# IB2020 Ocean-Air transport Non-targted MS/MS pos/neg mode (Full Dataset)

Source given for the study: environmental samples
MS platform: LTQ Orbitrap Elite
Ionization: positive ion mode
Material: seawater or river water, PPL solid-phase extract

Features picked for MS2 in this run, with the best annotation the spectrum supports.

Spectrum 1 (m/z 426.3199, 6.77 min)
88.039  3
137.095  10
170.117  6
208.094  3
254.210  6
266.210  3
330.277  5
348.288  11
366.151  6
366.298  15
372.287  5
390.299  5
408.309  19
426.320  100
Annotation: Ion C24H44NO5+, likely [M+H]+ of C24H43NO5; structure open. (p = 0.74).
Annotated peaks: 88.039 C3H6NO2+; 137.095 C9H13O+; 170.117 C9H16NO2+; 254.210 C15H28NO2+; 266.210 C16H28NO2+; 330.277 C22H36NO+; 348.288 C22H38NO2+; 366.298 C22H40NO3+; 372.287 C24H38NO2+; 390.299 C24H40NO3+; 408.309 C24H42NO4+; 426.320 precursor

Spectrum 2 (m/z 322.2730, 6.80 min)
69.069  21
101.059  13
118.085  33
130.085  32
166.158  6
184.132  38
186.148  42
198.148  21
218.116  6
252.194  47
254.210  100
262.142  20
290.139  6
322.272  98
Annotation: Ion formula C20H36NO2+; adduct and structure open. (p = 1.00).
Annotated peaks: 69.069 C5H9+; 101.059 C5H9O2+; 118.085 C5H12NO2+; 130.085 C6H12NO2+; 166.158 C11H20N+; 184.132 C10H18NO2+; 186.148 C10H20NO2+; 198.148 C11H20NO2+; 252.194 C15H26NO2+; 254.210 C15H28NO2+; 322.272 precursor

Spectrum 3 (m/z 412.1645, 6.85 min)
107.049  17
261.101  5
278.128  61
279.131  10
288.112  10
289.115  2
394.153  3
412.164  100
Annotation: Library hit: Coelenteramide; C25H21N3O3; [M+H]+; OC(Cc1ccc(O)cc1)=Nc1ncc(-c2ccc(O)cc2)nc1Cc1ccccc1.
Annotated peaks: 107.049 C7H7O+ hydroxybenzyl; 261.101 C17H13N2O+ (*c1ncc(-c2ccc(O)cc2)nc1Cc1ccccc1); 278.128 C17H16N3O+; 288.112 C18H14N3O+; 394.153 C25H20N3O2+; 412.164 precursor

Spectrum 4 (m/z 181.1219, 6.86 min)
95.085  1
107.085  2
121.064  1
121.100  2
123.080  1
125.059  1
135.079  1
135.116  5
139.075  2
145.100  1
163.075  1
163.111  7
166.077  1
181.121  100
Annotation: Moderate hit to Dihydroactinidiolide, CC1(C)CCCC2(C)OC(=O)C=C12; C11H16O2 as [M+H]+. The formula is firmer than the structure. Class: Benzofurans.
Annotated peaks: 95.085 C7H11+; 107.085 C8H11+; 121.100 C9H13+; 123.080 C8H11O+; 125.059 C7H9O2+; 135.116 C10H15+; 139.075 C8H11O2+; 145.100 C11H13+; 163.111 C11H15O+; 181.121 precursor

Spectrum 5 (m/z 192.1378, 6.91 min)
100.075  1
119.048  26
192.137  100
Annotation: Ion formula C12H18NO+; adduct and structure open. Class: Benzene and substituted derivatives. (p = 1.00).
Annotated peaks: 100.075 C5H10NO+; 119.048 C8H7O+; 192.137 precursor

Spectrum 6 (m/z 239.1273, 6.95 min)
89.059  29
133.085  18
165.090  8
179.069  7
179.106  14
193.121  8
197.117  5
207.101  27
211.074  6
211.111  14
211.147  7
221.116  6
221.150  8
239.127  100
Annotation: Ion C13H19O4+, likely [M+H]+ of C13H18O4; structure open. (p = 0.93).
Annotated peaks: 89.059 C4H9O2+; 133.085 C6H13O3+; 165.090 C10H13O2+; 179.069 C10H11O3+; 179.106 C11H15O2+; 193.121 C12H17O2+; 197.117 C11H17O3+; 207.101 C12H15O3+; 221.116 C13H17O3+; 239.127 precursor

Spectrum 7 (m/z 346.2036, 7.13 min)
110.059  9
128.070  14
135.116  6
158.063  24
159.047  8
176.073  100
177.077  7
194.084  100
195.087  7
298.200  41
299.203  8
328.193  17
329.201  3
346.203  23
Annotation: Ion formula probably C17H32NO4S+. (p = 0.87).
Annotated peaks: 110.059 C6H8NO+; 128.070 C6H10NO2+; 135.116 C10H15+; 158.063 C7H12NOS+; 159.047 C7H11O2S+; 176.073 C7H14NO2S+; 194.084 C7H16NO3S+; 298.200 C16H28NO4+; 328.193 C17H30NO3S+; 346.203 precursor

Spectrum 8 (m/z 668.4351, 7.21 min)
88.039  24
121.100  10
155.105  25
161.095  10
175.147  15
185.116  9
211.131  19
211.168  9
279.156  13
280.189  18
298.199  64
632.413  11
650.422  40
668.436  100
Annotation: Ion formula C36H62NO10+; adduct and structure open. (p = 0.93).
Annotated peaks: 88.039 C3H6NO2+; 121.100 C9H13+; 155.105 C9H15O2+; 161.095 C11H13O+; 175.147 C13H19+; 185.116 C10H17O3+; 211.131 C12H19O3+; 211.168 C13H23O2+; 279.156 C16H23O4+; 280.189 C16H26NO3+; 298.199 C16H28NO4+; 632.413 C36H58NO8+; 650.422 C36H60NO9+; 668.436 precursor

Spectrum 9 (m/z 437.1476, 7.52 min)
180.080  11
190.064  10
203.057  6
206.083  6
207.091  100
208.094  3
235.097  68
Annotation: C22H21ClN6O2, seen as [M+H]+. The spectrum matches Losartan carboxylic acid, CCCCc1nc(Cl)c(C(=O)O)n1Cc1ccc(-c2ccccc2-c2nn[nH]n2)cc1 (MSI level 2). Belongs to Benzenoids > Benzene and substituted derivatives.
Annotated peaks: 180.080 C13H10N+; 190.064 C14H8N+; 203.057 C8H12ClN2O2+ (*n1c(CCCC)nc(Cl)c1C(=O)O); 207.091 C14H11N2+; 235.097 C14H11N4+ (*Cc1ccc(-c2ccccc2-c2nn[nH]n2)cc1)

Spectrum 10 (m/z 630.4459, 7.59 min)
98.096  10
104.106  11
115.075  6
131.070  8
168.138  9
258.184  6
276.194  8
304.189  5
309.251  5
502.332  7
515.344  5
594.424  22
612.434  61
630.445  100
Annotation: Ion formula C36H60N3O6+; adduct and structure open. (p = 0.93).
Annotated peaks: 98.096 C6H12N+; 104.106 C5H14NO+; 115.075 C6H11O2+; 131.070 C6H11O3+; 168.138 C10H18NO+; 258.184 C17H24NO+; 276.194 C17H26NO2+; 304.189 C18H26NO3+; 309.251 C18H33N2O2+; 515.344 C30H47N2O5+; 594.424 C36H56N3O4+; 612.434 C36H58N3O5+; 630.445 precursor

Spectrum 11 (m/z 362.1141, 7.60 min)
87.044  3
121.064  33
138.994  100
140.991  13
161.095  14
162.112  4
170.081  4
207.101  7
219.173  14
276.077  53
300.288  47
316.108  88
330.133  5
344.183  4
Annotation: [M+H]+ of C19H20ClNO4. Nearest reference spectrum bezafibrate, CC(C)(Oc1ccc(CCNC(=O)c2ccc(Cl)cc2)cc1)C(=O)O; the fit is partial, so an isomer is as likely. Class: Benzenoids / Benzene and substituted derivatives.
Annotated peaks: 87.044 C4H7O2+; 121.064 C8H9O+; 138.994 C7H4ClO+; 161.095 C11H13O+; 207.101 C12H15O3+; 276.077 C15H15ClNO2+; 316.108 C18H19ClNO2+

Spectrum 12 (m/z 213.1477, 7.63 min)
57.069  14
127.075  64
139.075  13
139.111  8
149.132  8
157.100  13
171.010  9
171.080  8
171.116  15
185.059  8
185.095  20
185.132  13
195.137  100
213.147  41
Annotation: Ion C12H21O3+, likely [M+H]+ of C12H20O3; structure open. (p = 0.94).
Annotated peaks: 57.069 C4H9+; 127.075 C7H11O2+; 139.075 C8H11O2+; 139.111 C9H15O+; 149.132 C11H17+; 195.137 C12H19O2+; 213.147 precursor

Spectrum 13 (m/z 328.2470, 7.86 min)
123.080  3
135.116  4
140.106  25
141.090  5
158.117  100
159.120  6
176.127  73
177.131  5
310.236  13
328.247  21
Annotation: [M+H]+ of C18H33NO4; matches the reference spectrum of C1(=O)CCCCCCCC(C)OC(=O)CC(O)C(CC(C)C)N1.
Annotated peaks: 123.080 C8H11O+; 135.116 C10H15+; 140.106 C8H14NO+; 158.117 C8H16NO2+; 176.127 C8H18NO3+; 310.236 C18H32NO3+; 328.247 precursor

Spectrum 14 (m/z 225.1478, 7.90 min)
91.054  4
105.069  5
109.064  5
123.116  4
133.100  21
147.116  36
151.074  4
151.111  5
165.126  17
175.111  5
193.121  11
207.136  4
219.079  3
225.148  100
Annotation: Ion C13H21O3+, likely [M+H]+ of C13H20O3; structure open. (p = 0.99).
Possible structures for C13H20O3 [M+H]+ (probability): Methyl jasmonate, CCC=CCC1C(=O)CCC1CC(=O)OC 0.21; none of these 0.79
Annotated peaks: 91.054 C7H7+; 105.069 C8H9+; 109.064 C7H9O+; 123.116 C9H15+; 133.100 C10H13+; 147.116 C11H15+; 151.074 C9H11O2+; 151.111 C10H15O+; 165.126 C11H17O+; 175.111 C12H15O+; 193.121 C12H17O2+; 207.136 C13H19O2+; 225.148 precursor

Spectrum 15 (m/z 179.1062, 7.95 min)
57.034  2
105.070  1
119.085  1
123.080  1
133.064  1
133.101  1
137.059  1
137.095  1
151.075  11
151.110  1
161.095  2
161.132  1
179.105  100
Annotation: Ion formula C11H15O2+; adduct and structure open. (p = 1.00).
Annotated peaks: 57.034 C3H5O+; 105.070 C8H9+; 119.085 C9H11+; 123.080 C8H11O+; 133.064 C9H9O+; 133.101 C10H13+; 137.059 C8H9O2+; 137.095 C9H13O+; 151.075 C9H11O2+; 151.110 C10H15O+; 161.095 C11H13O+; 179.105 precursor

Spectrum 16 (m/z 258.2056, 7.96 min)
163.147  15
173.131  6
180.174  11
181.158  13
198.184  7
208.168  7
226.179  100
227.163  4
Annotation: Ion C14H28NO3+, likely [M+H]+ of C14H27NO3; structure open. Class: Fatty Acyls. (p = 0.98).
Possible structures for C14H27NO3 [M+H]+ (probability): COC(=O)CCCCCCCCCCCC(N)=O (in silico) 0.09; 14-amino-14-oxotetradecanoic acid, NC(=O)CCCCCCCCCCCCC(=O)O (in silico) 0.03; none of these 0.88
Annotated peaks: 163.147 C12H19+; 173.131 C13H17+; 180.174 C12H22N+; 181.158 C12H21O+; 198.184 C12H24NO+; 208.168 C13H22NO+; 226.179 C13H24NO2+

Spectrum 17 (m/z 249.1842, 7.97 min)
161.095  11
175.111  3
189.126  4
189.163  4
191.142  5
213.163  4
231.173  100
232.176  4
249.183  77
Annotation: Ion C16H25O2+, likely [M+H]+ of C16H24O2; structure open. (p = 0.98).
Possible structures for C16H24O2 [M+H]+ (probability): CC1=C2CC3CC(CO)C(C)C2(CC1=O)C3(C)C 0.13; CCCC1CCC2=C(CCC3(C)C2=CCC3O)O1 0.08; CC1(C)CCCC2(C)C1=CC(=O)C1(C)OCCC21 0.04; none of these 0.75
Annotated peaks: 161.095 C11H13O+; 189.126 C13H17O+; 189.163 C14H21+; 191.142 C13H19O+; 231.173 C16H23O+; 249.183 precursor

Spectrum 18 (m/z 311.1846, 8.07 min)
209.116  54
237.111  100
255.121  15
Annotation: Ion formula probably C17H27O5+. (p = 0.83).
Annotated peaks: 209.116 C12H17O3+; 237.111 C13H17O4+; 255.121 C13H19O5+

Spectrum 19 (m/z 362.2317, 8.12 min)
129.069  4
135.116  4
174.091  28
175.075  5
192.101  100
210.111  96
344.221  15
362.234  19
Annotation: Ion C21H32NO4+, likely [M+H]+ of C21H31NO4; structure open. (p = 0.72).
Annotated peaks: 135.116 C10H15+; 174.091 C11H12NO+; 175.075 C11H11O2+; 192.101 C11H14NO2+; 210.111 C11H16NO3+; 344.221 C21H30NO3+; 362.234 precursor

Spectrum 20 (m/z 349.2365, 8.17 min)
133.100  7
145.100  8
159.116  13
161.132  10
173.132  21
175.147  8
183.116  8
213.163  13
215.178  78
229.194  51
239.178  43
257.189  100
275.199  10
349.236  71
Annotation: Ion formula C21H33O4+; adduct and structure open. (p = 1.00).
Annotated peaks: 133.100 C10H13+; 145.100 C11H13+; 159.116 C12H15+; 161.132 C12H17+; 173.132 C13H17+; 175.147 C13H19+; 183.116 C14H15+; 213.163 C16H21+; 215.178 C16H23+; 229.194 C17H25+; 239.178 C18H23+; 257.189 C18H25O+; 275.199 C18H27O2+; 349.236 precursor

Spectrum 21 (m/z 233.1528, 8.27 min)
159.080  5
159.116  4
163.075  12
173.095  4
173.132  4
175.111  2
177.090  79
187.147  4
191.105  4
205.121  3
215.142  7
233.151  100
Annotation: Ion formula C15H21O2+; adduct and structure open. (p = 1.00).
Annotated peaks: 159.080 C11H11O+; 159.116 C12H15+; 163.075 C10H11O2+; 173.095 C12H13O+; 173.132 C13H17+; 177.090 C11H13O2+; 187.147 C14H19+; 191.105 C12H15O2+; 215.142 C15H19O+; 233.151 precursor

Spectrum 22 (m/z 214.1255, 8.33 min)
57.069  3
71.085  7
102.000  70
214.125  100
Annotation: Octhilinone, CCCCCCCCn1sccc1=O; C11H19NOS, [M+H]+. No standard was run. (p = 0.97).
Possible structures for C11H19NOS [M+H]+ (probability): Octhilinone, CCCCCCCCn1sccc1=O 0.97; none of these 0.03
Annotated peaks: 57.069 C4H9+ (*CCCC); 71.085 C5H11+ (*CCCCC); 102.000 C3H4NOS+; 214.125 precursor

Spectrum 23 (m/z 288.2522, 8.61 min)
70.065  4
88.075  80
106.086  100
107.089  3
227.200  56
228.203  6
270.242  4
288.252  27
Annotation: Neutral formula C16H33NO3 ([M+H]+); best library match Lauryl diethanolamide, SMILES CCCCCCCCCCCC(=O)N(CCO)CCO. Branching and double-bond position are not determined by this spectrum.
Annotated peaks: 70.065 C4H8N+; 88.075 C4H10NO+; 106.086 C4H12NO2+; 227.200 C14H27O2+; 270.242 C16H32NO2+; 288.252 precursor

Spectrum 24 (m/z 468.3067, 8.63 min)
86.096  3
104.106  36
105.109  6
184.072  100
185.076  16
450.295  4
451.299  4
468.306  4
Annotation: Fragments are those of a lysophosphatidylcholine. Mass fits LPC 14:0, C22H46NO7P, as [M+H]+.
Annotated peaks: 104.106 C5H14NO+; 184.072 C5H15NO4P+; 468.306 precursor

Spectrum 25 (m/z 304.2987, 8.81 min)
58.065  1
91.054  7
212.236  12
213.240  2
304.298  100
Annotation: [M]+ of C21H38N: Benzododecinium, CCCCCCCCCCCC[N+](C)(C)Cc1ccccc1, or an isomer much like it. Class: Benzene and substituted derivatives. (p = 0.97).
Possible structures for C21H38N [M]+ (probability): Benzododecinium, CCCCCCCCCCCC[N+](C)(C)Cc1ccccc1 0.97; none of these 0.03
Annotated peaks: 58.065 C3H8N+; 91.054 C7H7+; 212.236 C14H30N+; 304.298 precursor

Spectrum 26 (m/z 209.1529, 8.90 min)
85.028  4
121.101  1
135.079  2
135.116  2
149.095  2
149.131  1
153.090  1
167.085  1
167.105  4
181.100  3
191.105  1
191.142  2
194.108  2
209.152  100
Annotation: Ion C13H21O2+, likely [M+H]+ of C13H20O2; structure open. (p = 0.91).
Annotated peaks: 85.028 C4H5O2+; 121.101 C9H13+; 135.079 C9H11O+; 135.116 C10H15+; 149.095 C10H13O+; 149.131 C11H17+; 153.090 C9H13O2+; 167.105 C10H15O2+; 191.142 C13H19O+; 209.152 precursor

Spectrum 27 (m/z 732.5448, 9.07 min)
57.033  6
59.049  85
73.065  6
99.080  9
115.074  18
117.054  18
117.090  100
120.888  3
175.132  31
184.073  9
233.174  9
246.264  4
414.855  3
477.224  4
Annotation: PPG (12), CC(O)COC(C)COC(C)COC(C)COC(C)COC(C)COC(C)COC(C)COC(C)COC(C)COC(C)COC(C)CO; C36H74O13, [M+NH4]+. No standard was run. (p = 0.92).
Possible structures for C36H74O13 [M+NH4]+ (probability): PPG (12), CC(O)COC(C)COC(C)COC(C)COC(C)COC(C)COC(C)COC(C)COC(C)COC(C)COC(C)COC(C)CO 0.92; none of these 0.08
Annotated peaks: 57.033 C3H5O+; 59.049 C3H7O+; 73.065 C4H9O+; 99.080 C6H11O+; 115.074 C6H11O2+; 117.054 C5H9O3+; 117.090 C6H13O2+; 175.132 C9H19O3+; 233.174 C12H25O4+

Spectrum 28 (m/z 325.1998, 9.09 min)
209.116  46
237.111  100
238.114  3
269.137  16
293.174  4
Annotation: Ion formula probably C18H29O5+. (p = 0.84).
Annotated peaks: 209.116 C12H17O3+; 237.111 C13H17O4+; 269.137 C14H21O5+

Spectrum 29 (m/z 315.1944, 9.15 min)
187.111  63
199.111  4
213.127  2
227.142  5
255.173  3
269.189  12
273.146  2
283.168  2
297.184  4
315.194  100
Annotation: 1,4a-dimethyl-9-oxo-7-propan-2-yl-3,4,10,10a-tetrahydro-2H-phenanthrene-1-carboxylic acid, C20H26O3, [M+H]+, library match (level 2). SMILES CC(C)c1ccc2c(c1)C(=O)CC1C(C)(C(=O)O)CCCC21C.
Annotated peaks: 187.111 C13H15O+; 199.111 C14H15O+; 213.127 C15H17O+; 227.142 C16H19O+; 269.189 C19H25O+; 273.146 C17H21O3+; 315.194 precursor

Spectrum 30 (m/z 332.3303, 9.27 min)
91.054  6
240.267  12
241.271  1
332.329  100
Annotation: [M]+ of C23H42N: Benzyl-dimethyl-tetradecylammonium, CCCCCCCCCCCCCC[N+](C)(C)Cc1ccccc1, or an isomer much like it. Class: Benzene and substituted derivatives. (p = 0.97).
Possible structures for C23H42N [M]+ (probability): Benzyl-dimethyl-tetradecylammonium, CCCCCCCCCCCCCC[N+](C)(C)Cc1ccccc1 0.97; none of these 0.03
Annotated peaks: 91.054 C7H7+; 240.267 C16H34N+; 332.329 precursor

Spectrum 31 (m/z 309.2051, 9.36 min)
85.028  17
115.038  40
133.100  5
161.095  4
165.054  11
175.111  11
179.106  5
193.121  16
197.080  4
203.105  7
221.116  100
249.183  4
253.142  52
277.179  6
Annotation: Ion formula C18H29O4+; adduct and structure open. (p = 0.99).
Annotated peaks: 85.028 C4H5O2+; 115.038 C5H7O3+; 133.100 C10H13+; 161.095 C11H13O+; 165.054 C9H9O3+; 175.111 C12H15O+; 179.106 C11H15O2+; 193.121 C12H17O2+; 221.116 C13H17O3+; 249.183 C16H25O2+; 253.142 C14H21O4+; 277.179 C17H25O3+

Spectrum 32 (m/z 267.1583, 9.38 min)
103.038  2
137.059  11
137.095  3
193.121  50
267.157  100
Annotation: Ion formula C15H23O4+; adduct and structure open. (p = 0.99).
Annotated peaks: 103.038 C4H7O3+; 137.059 C8H9O2+; 137.095 C9H13O+; 193.121 C12H17O2+; 267.157 precursor

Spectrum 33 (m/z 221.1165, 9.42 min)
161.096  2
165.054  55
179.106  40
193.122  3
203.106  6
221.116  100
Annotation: Ion formula C13H17O3+; adduct and structure open. (p = 1.00).
Annotated peaks: 165.054 C9H9O3+; 179.106 C11H15O2+; 193.122 C12H17O2+; 203.106 C13H15O2+; 221.116 precursor
